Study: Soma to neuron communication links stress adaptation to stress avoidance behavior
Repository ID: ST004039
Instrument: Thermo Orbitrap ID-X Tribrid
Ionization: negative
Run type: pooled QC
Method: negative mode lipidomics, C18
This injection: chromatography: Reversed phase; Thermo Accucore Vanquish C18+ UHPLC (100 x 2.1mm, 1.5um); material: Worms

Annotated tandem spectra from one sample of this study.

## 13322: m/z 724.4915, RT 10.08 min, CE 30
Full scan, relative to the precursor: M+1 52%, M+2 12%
Large, 50-100%: 277.2173 [C18H29O2-]
Medium, 15-50%: 267.2331 [C17H31O2-],275.2013 [C18H27O2-]
Small, 0-15%: 140.0123 [C2H7NO4P-],196.0393,241.2182 [C15H29O2-],268.2380,269.2482 [C17H33O2-],278.2219,288.2946,303.2331 [C20H31O2-],464.2799,724.4943 [C40H71NO8P- precursor]
Which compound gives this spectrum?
Lipid: PE 17:1_18:3 (C40H72NO8P, [M-H]-).

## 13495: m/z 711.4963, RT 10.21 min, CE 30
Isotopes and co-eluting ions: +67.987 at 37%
Large, 50-100%: 265.2179 [C17H29O2-],305.2489 [C20H33O2-]
Medium, 15-50%: 140.0122 [C6H4O4-•],227.2017 [C14H27O2-],251.2015 [C16H27O2-],267.2330 [C17H31O2-],279.2318,280.2361,281.2489 [C18H33O2-]
Small, 0-15%: 196.0380,282.2532,306.2509,424.2442,554.1542
What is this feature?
C40H72O8P-; most likely C40H73O8P as [M-H]-. No structure assigned. Likely class: Glycerophospholipids.

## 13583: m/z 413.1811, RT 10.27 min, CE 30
Large, 50-100%: 59.0139 [C2H3O2-]
Medium, 15-50%: 129.0565 [C6H9O3-],157.1995,296.9661,379.3184
Best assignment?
The ion is C20H29O9-.

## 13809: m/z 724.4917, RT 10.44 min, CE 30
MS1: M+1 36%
Large, 50-100%: 275.2018 [C18H27O2-]
Medium, 15-50%: 269.2480 [C17H33O2-],303.2344
Small, 0-15%: 140.0110 [C2H7NO4P-],226.1718,276.2062,724.4948 [C40H71NO8P- precursor]
What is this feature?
Fragments are those of a phosphatidylethanolamine. Mass fits PE 17:0_18:4, C40H72NO8P, as [M-H]-. Chain lengths come from the fragments; sn-positions and double-bond positions are open.

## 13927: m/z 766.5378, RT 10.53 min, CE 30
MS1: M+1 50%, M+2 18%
Large, 50-100%: 277.2169 [C18H29O2-],281.2484 [C18H33O2-]
Small, 0-15%: 103.9783,267.2340,506.3280,668.4035,669.3982,766.5356 [C43H77NO8P- precursor]
What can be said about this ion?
C43H77NO8P-; most likely C43H78NO8P as [M-H]-. No structure assigned. Likely class: Glycerophospholipids.
Ranked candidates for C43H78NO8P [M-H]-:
CCC=CCC=CCC=CCCCCCCCC(=O)OCC(COP(=O)(O)OCCN(C)C)OC(=O)CCCCCCCCCC=CCCCCCC: 0.18
other: 0.82

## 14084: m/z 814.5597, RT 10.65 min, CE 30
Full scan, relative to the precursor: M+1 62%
Large, 50-100%: 279.2329 [C18H31O2-]
Medium, 15-50%: 267.2342,754.5375 [C42H77NO8P-]
Small, 0-15%: 93.1074
Annotation?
C44H81NO10P-; most likely C43H80NO8P as [M+HCOO]-. No structure assigned. Likely class: Glycerophospholipids.

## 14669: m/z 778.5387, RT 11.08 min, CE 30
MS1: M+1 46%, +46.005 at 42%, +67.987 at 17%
Large, 50-100%: 301.2173 [C20H29O2-],303.2339
Medium, 15-50%: 108.9317,152.9395,242.0635,257.2273 [C19H29-],269.2497,307.7722,494.3246 [C24H49NO7P-],733.7781
Which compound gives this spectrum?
C44H77NO8P-; most likely C44H78NO8P as [M-H]-. No structure assigned. Likely class: Glycerophospholipids.

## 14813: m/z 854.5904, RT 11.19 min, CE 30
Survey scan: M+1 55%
Large, 50-100%: 267.2329 [C17H31O2-],303.2330 [C20H31O2-],305.2485 [C20H33O2-]
Medium, 15-50%: 269.2485 [C17H33O2-],780.5552 [C44H79NO8P-]
Small, 0-15%: 168.0431 [C4H11NO4P-],224.0692 [C7H15NO5P-],277.2173 [C18H29O2-],295.2639 [C19H35O2-],304.2365,306.2516,492.3101 [C24H47NO7P-],494.3262 [C24H49NO7P-],781.5588
Identity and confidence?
phosphatidylcholine; PC 37:4; C45H82NO8P; [M+CH3COO]-. Only the total of carbons and double bonds is known.

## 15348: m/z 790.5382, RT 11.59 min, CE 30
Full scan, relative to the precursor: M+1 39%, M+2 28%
Large, 50-100%: 303.2344,305.2481 [C20H33O2-]
Medium, 15-50%: 307.2649 [C20H35O2-],790.5298 [C45H77NO8P- precursor]
Small, 0-15%: 306.2529,321.6968
Best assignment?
C45H77NO8P-; most likely C45H78NO8P as [M-H]-. No structure assigned. Likely class: Glycerophospholipids.

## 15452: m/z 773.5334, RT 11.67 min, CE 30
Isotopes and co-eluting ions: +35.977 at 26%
Large, 50-100%: 267.2330 [C17H31O2-],279.2323 [C18H31O2-]
Medium, 15-50%: 269.2498,295.2651 [C19H35O2-]
Small, 0-15%: 268.2376,281.2524,296.2675,543.0518,548.5123
Which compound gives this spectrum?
C42H78O10P-; most likely C42H79O10P as [M-H]-. No structure assigned. Likely class: Glycerophospholipids.

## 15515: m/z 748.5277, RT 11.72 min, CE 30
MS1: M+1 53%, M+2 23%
Large, 50-100%: 301.2169 [C20H29O2-]
Medium, 15-50%: 257.2269 [C19H29-],302.2199,446.3054,464.3122
Small, 0-15%: 121.0637
Best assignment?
C43H75NO7P-; most likely C43H76NO7P as [M-H]-. No structure assigned. Likely class: Glycerophospholipids.

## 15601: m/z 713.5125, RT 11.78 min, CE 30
Large, 50-100%: 253.2173 [C16H29O2-],265.2175 [C17H29O2-],281.2489 [C18H33O2-],282.2524
Medium, 15-50%: 267.2346,269.2497
Small, 0-15%: 140.0125,278.2811,307.2669,348.9174,432.6557
Which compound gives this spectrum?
C40H74O8P-; most likely C40H75O8P as [M-H]-. No structure assigned. Likely class: Glycerophospholipids.
Ranked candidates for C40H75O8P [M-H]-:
CCCCC=CCC=CCCCCCCCC(=O)OC(COC(=O)CCCCCCCCCCCCCCCCCC)COP(=O)(O)OC: 0.07
CCCCCCC=CCC=CCCCCCCCC(=O)OC(COC(=O)CCCCCCCCCCCCCCCC)COP(=O)(O)OC: 0.05
other: 0.88

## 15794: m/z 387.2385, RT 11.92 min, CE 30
Large, 50-100%: 59.0139 [C2H3O2-]
Medium, 15-50%: 79.1099,113.0611 [C6H9O2-],131.0992,143.0715 [C7H11O3-],185.1683,330.7896
Small, 0-15%: 119.1498
Best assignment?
The ion is C20H35O7-. Another ion of the same compound would help confirm this.

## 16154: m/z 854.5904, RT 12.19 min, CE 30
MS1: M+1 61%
Large, 50-100%: 303.2331 [C20H31O2-]
Medium, 15-50%: 269.2483 [C17H33O2-],780.5482
Small, 0-15%: 168.0438 [C4H11NO4P-],224.0703,231.1178,247.8428,259.2443,277.2172 [C18H29O2-],279.2340,295.2641 [C19H35O2-],304.2364,305.2484 [C20H33O2-],494.3275
What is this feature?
C47H85NO10P-; most likely C45H82NO8P as [M+CH3COO]-. No structure assigned. Likely class: Glycerophospholipids.

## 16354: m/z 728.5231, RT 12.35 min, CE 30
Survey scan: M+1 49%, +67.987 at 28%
Large, 50-100%: 267.2328 [C17H31O2-]
Medium, 15-50%: 281.2483 [C18H33O2-]
Small, 0-15%: 268.2367,478.2945 [C23H45NO7P-],728.5266 [C40H75NO8P- precursor]
Best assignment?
Tentative composition C40H75NO8P-.

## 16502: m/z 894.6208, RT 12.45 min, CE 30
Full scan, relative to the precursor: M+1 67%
Large, 50-100%: 305.2487 [C20H33O2-],307.2641 [C20H35O2-]
Medium, 15-50%: 820.5892
Small, 0-15%: 108.9779,133.9083,306.2549,308.2696,328.6710,331.2658,372.1837
Annotation?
Head-group and chain ions give phosphatidylcholine: PC 20:2_20:3, C48H86NO8P, [M+CH3COO]-.

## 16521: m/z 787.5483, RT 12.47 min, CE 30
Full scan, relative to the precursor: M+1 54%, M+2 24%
Large, 50-100%: 281.2486 [C18H33O2-],295.2636 [C19H35O2-]
Medium, 15-50%: 787.5521 [C43H80O10P- precursor]
Small, 0-15%: 152.9957 [C3H6O5P-],281.2097,281.2856 [C19H37O-]
What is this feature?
[M-H]- of PG 18:1_19:1, C43H81O10P (rule-based lipid annotation).

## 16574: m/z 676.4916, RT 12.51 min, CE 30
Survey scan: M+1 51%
Large, 50-100%: 227.2025 [C14H27O2-],269.2489 [C17H33O2-]
Medium, 15-50%: 220.9308,241.2174 [C15H29O2-],255.2339 [C16H31O2-],279.8308,484.8283,647.3078
Annotation?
C36H71NO8P-; most likely C36H72NO8P as [M-H]-. No structure assigned. Likely class: Glycerophospholipids.

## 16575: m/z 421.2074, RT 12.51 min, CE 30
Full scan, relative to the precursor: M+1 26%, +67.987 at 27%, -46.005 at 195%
Large, 50-100%: 57.0348 [C3H5O-],59.0142 [C2H3O2-],87.0090 [C3H3O3-],113.0605 [C6H9O2-]
Annotation?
The ion is C19H33O10-.

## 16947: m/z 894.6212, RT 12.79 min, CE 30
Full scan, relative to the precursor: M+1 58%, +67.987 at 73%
Large, 50-100%: 303.2331 [C20H31O2-]
Medium, 15-50%: 309.2796 [C20H37O2-],820.5912
Small, 0-15%: 168.0433 [C4H11NO4P-],219.7898,281.2492 [C18H33O2-],303.2748,305.2494 [C20H33O2-],331.2632,534.3583
What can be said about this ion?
C50H89NO10P-; most likely C48H86NO8P as [M+CH3COO]-. No structure assigned. Likely class: Glycerophospholipids.

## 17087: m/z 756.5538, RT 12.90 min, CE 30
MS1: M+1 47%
Large, 50-100%: 267.2329 [C17H31O2-],281.2485 [C18H33O2-]
Medium, 15-50%: 279.2329 [C18H31O2-],756.5543 [C42H79NO8P- precursor]
Small, 0-15%: 282.2520,492.3114,494.3243
Annotation?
The ion is C42H79NO8P-. Likely class: Glycerophospholipids.

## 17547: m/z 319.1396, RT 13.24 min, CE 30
Large, 50-100%: 59.0140 [C2H3O2-]
Medium, 15-50%: 87.0088 [C3H3O3-],97.0651 [C6H9O-],259.1571
What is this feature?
The ion is C14H23O8-.

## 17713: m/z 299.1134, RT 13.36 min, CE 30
Large, 50-100%: 59.0139 [C2H3O2-],87.0089 [C3H3O3-],217.0023
Medium, 15-50%: 57.0345 [C3H5O-],99.0453 [C5H7O2-]
What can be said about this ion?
The ion is C14H19O7-.

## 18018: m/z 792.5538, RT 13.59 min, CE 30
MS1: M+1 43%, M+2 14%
Large, 50-100%: 303.2332 [C20H31O2-]
Medium, 15-50%: 309.2809
Small, 0-15%: 140.0125 [C2H7NO4P-],160.1751,304.2379,322.9560,323.2244,506.3231,662.1953,703.5380,792.5605 [C45H79NO8P- precursor]
What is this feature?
[M-H]- of PE 20:1_20:4, C45H80NO8P (rule-based lipid annotation).

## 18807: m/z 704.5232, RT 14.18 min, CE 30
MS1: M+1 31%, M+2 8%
Large, 50-100%: 255.2331 [C16H31O2-],269.2490 [C17H33O2-]
Small, 0-15%: 100.9756,196.0381 [C5H11NO5P-],241.2183,255.2649,256.2361,653.2242,704.5202 [C38H75NO8P- precursor]
Annotation?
PE 16:0_17:0, C38H76NO8P, [M-H]-; phosphatidylethanolamine by its class-specific fragments.

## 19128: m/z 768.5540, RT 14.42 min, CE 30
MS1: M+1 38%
Large, 50-100%: 279.2330 [C18H31O2-],281.2484 [C18H33O2-],307.2642 [C20H35O2-]
Medium, 15-50%: 309.2794 [C20H37O2-]
Small, 0-15%: 140.0121 [C2H7NO4P-],196.0388 [C5H11NO5P-],282.2539,308.2668,478.2909,768.5519 [C43H79NO8P- precursor]
Identity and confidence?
phosphatidylethanolamine; PE 38:3; C43H80NO8P; [M-H]-.

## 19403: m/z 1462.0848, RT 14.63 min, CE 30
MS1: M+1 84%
Large, 50-100%: 281.2486 [C18H33O2-]
Medium, 15-50%: 269.2484 [C17H33O2-],730.5391
Small, 0-15%: 281.2089 [C12H29N2O5-],282.2527,466.2927,731.5447
Annotation?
The ion is C80H155N2O16P2-. Likely class: Glycerophospholipids. Another ion of the same compound would help confirm this.

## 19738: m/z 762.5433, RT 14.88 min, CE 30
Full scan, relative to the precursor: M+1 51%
Large, 50-100%: 301.2173 [C20H29O2-]
Medium, 15-50%: 257.2273 [C19H29-],478.3300 [C24H49NO6P-]
Small, 0-15%: 140.0123,203.1801,302.2200,460.3186 [C24H47NO5P-],762.5489 [C44H77NO7P- precursor]
Which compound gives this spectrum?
The ion is C44H77NO7P-. Likely class: Glycerophospholipids.

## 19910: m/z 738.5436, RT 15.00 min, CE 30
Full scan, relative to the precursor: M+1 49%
Large, 50-100%: 305.2486 [C20H33O2-]
Small, 0-15%: 279.2333 [C18H31O2-],291.2319,306.2511,432.2890,450.3004,738.5426 [C42H77NO7P- precursor]
Identity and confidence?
C42H77NO7P-; most likely C42H78NO7P as [M-H]-. No structure assigned. Likely class: Glycerophospholipids.

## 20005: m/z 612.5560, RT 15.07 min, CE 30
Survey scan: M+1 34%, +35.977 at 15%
Large, 50-100%: 612.5590 [C37H74NO5- precursor]
Medium, 15-50%: 327.2901 [C20H39O3-],370.3331 [C22H44NO3-],382.3329 [C23H44NO3-]
Small, 0-15%: 68.0623,108.9706,116.1171,185.2169,241.2173 [C15H29O2-],253.2179 [C16H29O2-],270.2448 [C16H32NO2-],281.2846 [C19H37O-],326.3058 [C20H40NO2-],417.1015
Identity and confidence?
The ion is C37H74NO5-. Likely class: Sphingolipids.

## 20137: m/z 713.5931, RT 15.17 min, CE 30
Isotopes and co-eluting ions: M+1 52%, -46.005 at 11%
Large, 50-100%: 85.0294 [C4H5O2-],101.0244 [C4H5O3-],655.5881 [C40H79O6-]
Medium, 15-50%: 83.0141 [C4H3O2-],131.0353 [C5H7O4-]
Small, 0-15%: 113.0244 [C5H5O3-],163.9168,279.2292,280.2356,322.0345
What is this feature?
Level 4: C42H81O8-.

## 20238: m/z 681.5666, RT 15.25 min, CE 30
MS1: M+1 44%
Large, 50-100%: 639.5587 [C39H75O6-],681.5678 [C41H77O7- precursor]
Medium, 15-50%: 621.5462 [C39H73O5-],640.5573
Small, 0-15%: 75.0164,86.1201,186.0304
What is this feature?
The ion is C41H77O7-.

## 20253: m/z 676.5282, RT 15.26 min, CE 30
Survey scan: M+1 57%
Large, 50-100%: 227.2016 [C14H27O2-]
Small, 0-15%: 228.2064,466.3296 [C23H49NO6P-],676.5284 [C37H75NO7P- precursor]
What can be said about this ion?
[M-H]- of PE O-32:0, C37H76NO7P.
